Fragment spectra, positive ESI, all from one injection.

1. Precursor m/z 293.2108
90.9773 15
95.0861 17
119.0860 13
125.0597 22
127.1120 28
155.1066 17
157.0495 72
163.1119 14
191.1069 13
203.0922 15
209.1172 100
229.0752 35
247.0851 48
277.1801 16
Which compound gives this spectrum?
Ion formula C18H29O3+; adduct and structure open. Estimated probability 1.00. Retention 217 s.
Assigned peaks: m/z 277.1801 C17H25O3+ loss of CH4; m/z 209.1172 C12H17O3+ loss of C6H12; m/z 191.1069 C12H15O2+ loss of C6H14O; m/z 163.1119 C11H15O+ loss of C7H14O2; m/z 155.1066 C9H15O2+ loss of C9H14O; m/z 127.1120 C8H15O+ loss of C10H14O2; m/z 125.0597 C7H9O2+ loss of C11H20O; m/z 119.0860 C9H11+ loss of C9H18O3; m/z 95.0861 C7H11+ loss of C11H18O3

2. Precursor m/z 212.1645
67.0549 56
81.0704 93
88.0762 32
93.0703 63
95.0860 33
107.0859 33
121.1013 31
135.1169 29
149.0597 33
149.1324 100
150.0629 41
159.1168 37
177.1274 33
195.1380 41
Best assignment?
Ion formula C12H22NO2+; adduct and structure open. Estimated probability 1.00. Retention 218 s.
Assigned peaks: m/z 195.1380 C12H19O2+ loss of NH3; m/z 177.1274 C12H17O+ loss of H2O + NH3; m/z 159.1168 C12H15+ loss of 2 H2O + NH3; m/z 149.1324 C11H17+ loss of CH5NO2; m/z 135.1169 C10H15+ loss of C2H7NO2; m/z 121.1013 C9H13+ loss of C3H9NO2; m/z 107.0859 C8H11+ loss of C4H11NO2; m/z 95.0860 C7H11+ loss of C5H11NO2; m/z 93.0703 C7H9+ loss of C5H13NO2; m/z 81.0704 C6H9+ loss of C6H13NO2; m/z 67.0549 C5H7+ loss of C7H15NO2

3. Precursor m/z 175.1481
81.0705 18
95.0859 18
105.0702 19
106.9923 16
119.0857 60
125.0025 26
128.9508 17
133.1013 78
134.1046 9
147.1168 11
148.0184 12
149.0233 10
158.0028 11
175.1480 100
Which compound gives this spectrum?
Ion formula C13H19+; adduct and structure open. Estimated probability 1.00. Retention 221 s.
Assigned peaks: m/z 175.1480 C13H19+ (precursor); m/z 147.1168 C11H15+ loss of C2H4; m/z 133.1013 C10H13+ loss of C3H6; m/z 119.0857 C9H11+ loss of C4H8; m/z 105.0702 C8H9+ loss of C5H10; m/z 95.0859 C7H11+ loss of C6H8; m/z 81.0705 C6H9+ loss of C7H10

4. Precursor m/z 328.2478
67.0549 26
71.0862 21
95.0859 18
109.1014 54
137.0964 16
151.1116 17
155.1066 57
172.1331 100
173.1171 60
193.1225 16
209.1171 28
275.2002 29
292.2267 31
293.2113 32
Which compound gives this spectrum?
Ion formula C18H34NO4+; adduct and structure open. Estimated probability 1.00. Retention 223 s.
Assigned peaks: m/z 293.2113 C18H29O3+ loss of H2O + NH3; m/z 292.2267 C18H30NO2+ loss of 2 H2O; m/z 275.2002 C18H27O2+ loss of 2 H2O + NH3; m/z 173.1171 C9H17O3+ loss of C9H17NO; m/z 172.1331 C9H18NO2+ loss of C9H16O2; m/z 155.1066 C9H15O2+ loss of C9H19NO2; m/z 151.1116 C10H15O+ loss of C8H19NO3; m/z 137.0964 C9H13O+ loss of C9H21NO3; m/z 109.1014 C8H13+; m/z 95.0859 C7H11+; m/z 71.0862 C5H11+; m/z 67.0549 C5H7+

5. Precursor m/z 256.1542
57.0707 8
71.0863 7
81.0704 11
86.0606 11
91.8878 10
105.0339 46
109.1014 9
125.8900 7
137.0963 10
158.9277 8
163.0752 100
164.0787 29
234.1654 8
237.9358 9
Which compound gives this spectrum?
Ion C13H22NO4+, likely [M+NH4]+ of C13H18O4; structure open. Class: Benzene and substituted derivatives. Estimated probability 0.93. Retention 225 s.
Chance of each structure for C13H18O4 [M+NH4]+: 1-(1-hydroxypropan-2-yloxy)propan-2-yl benzoate, CC(CO)OCC(C)OC(=O)c1ccccc1 0.13; 1-(2-hydroxypropoxy)propan-2-yl benzoate, CC(O)COCC(C)OC(=O)c1ccccc1 0.10; 2-(2-hydroxypropoxy)propyl benzoate, CC(O)COC(C)COC(=O)c1ccccc1 0.08; 2-(1-hydroxypropan-2-yloxy)propyl benzoate, CC(CO)OC(C)COC(=O)c1ccccc1 0.05; none of these 0.64
Assigned peaks: m/z 163.0752 C10H11O2+ loss of C3H11NO2; m/z 137.0963 C9H13O+ loss of C4H9NO3; m/z 109.1014 C8H13+ loss of C5H9NO4; m/z 105.0339 C7H5O+ loss of C6H17NO3; m/z 81.0704 C6H9+ loss of C7H13NO4; m/z 71.0863 C5H11+ loss of C8H11NO4; m/z 57.0707 C4H9+ loss of C9H13NO4

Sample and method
Sample origin: Homo sapiens
Acquired on: Q Exactive
Study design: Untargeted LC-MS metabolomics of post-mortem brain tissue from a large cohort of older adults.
Material: brain tissue
Study: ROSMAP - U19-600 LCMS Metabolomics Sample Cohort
Tags: brain
Repository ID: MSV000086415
